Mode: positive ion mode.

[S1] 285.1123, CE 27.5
91.0548 | 4 [C7H7+] / 121.0651 | 100 [C8H9O+] / 137.0598 | 4 [C8H9O2+] / 257.1173 | 28 [C16H17O3+] / 285.1125 | 42 [C17H17O4+ (precursor)]
ID: Composition C17H17O4+; not identified further. (p = 1.00).

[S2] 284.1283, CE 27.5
165.0701 | 5 [C13H9+] / 167.0729 | 7 / 168.0808 | 6 [C12H10N+] / 174.0551 | 7 [C10H8NO2+] / 179.0856 | 6 [C14H11+] / 180.0807 | 10 [C13H10N+] / 181.0886 | 20 [C13H11N+•] / 191.0859 | 11 [C15H11+] / 194.0966 | 7 [C14H12N+] / 195.1046 | 4 / 196.1121 | 26 [C14H14N+] / 206.0965 | 10 [C15H12N+] / 209.0824 | 14 / 219.0807 | 11 [C16H11O+] / 222.0911 | 5 [C15H12NO+] / 224.1071 | 97 [C15H14NO+] / 252.1022 | 20 [C16H14NO2+] / 284.1282 | 100 [C17H18NO3+ (precursor)]
ID: Ion C17H18NO3+, likely [M+H]+ of C17H17NO3; structure open. (p = 0.84).

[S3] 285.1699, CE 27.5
55.0551 | 13 [C4H7+] / 57.0344 | 18 [C3H5O+] / 67.0551 | 27 [C5H7+] / 69.0707 | 18 [C5H9+] / 79.0550 | 16 [C6H7+] / 81.0706 | 100 [C6H9+] / 91.0549 | 22 [C7H7+] / 93.0706 | 11 [C7H9+] / 95.0862 | 25 [C7H11+] / 105.0704 | 32 [C8H9+] / 119.0859 | 30 [C9H11+] / 121.1015 | 18 [C9H13+] / 123.1172 | 32 [C9H15+] / 147.1169 | 76 [C11H15+] / 165.1276 | 55 [C11H17O+] / 229.1436 | 12 [C12H21O4+] / 267.1595 | 21 [C15H23O4+] / 285.1697 | 67 [C15H25O5+ (precursor)]
ID: Composition C15H25O5+; not identified further. (p = 0.99).

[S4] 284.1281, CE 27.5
91.0549 | 4 / 191.0857 | 13 [C15H11+] / 193.0879 | 3 / 207.0808 | 3 / 208.1124 | 15 [C15H14N+] / 219.0807 | 9 [C16H11O+] / 224.1071 | 7 [C15H14NO+] / 236.1071 | 14 [C16H14NO+] / 237.0783 | 7 / 249.0913 | 8 [C17H13O2+] / 250.0869 | 4 / 251.0940 | 7 / 256.0968 | 5 [C15H14NO3+] / 264.1020 | 8 / 266.1177 | 100 [C17H16NO2+] / 284.1282 | 67 [C17H18NO3+ (precursor)]
ID: Ion C17H18NO3+, likely [M+H]+ of C17H17NO3; structure open. (p = 0.97).
Ranked candidates for C17H17NO3 [M+H]+: Erythrocarine, OC1C=CC2=CCN3CCc4cc5c(cc4C23C1)OCO5 (0.44); none of these (0.56)

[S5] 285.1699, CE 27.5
55.0552 | 13 [C4H7+] / 57.0344 | 22 [C3H5O+] / 67.0551 | 38 [C5H7+] / 69.0708 | 19 [C5H9+] / 79.0550 | 19 [C6H7+] / 81.0707 | 100 [C6H9+] / 91.0549 | 23 [C7H7+] / 93.0705 | 13 [C7H9+] / 95.0862 | 26 [C7H11+] / 105.0704 | 35 [C8H9+] / 107.0861 | 15 [C8H11+] / 119.0859 | 29 [C9H11+] / 121.1016 | 20 [C9H13+] / 123.1172 | 33 [C9H15+] / 147.1171 | 82 [C11H15+] / 165.1278 | 48 [C11H17O+] / 229.1436 | 12 [C12H21O4+] / 285.1699 | 60 [C15H25O5+ (precursor)]
ID: Composition C15H25O5+; not identified further. (p = 0.99).

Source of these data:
Source given for the study: Erythrina variegata
Instrument: Q Exactive
Dataset: Reference metabolome of Erythrina variegata, several tissues, redundant spectra removed
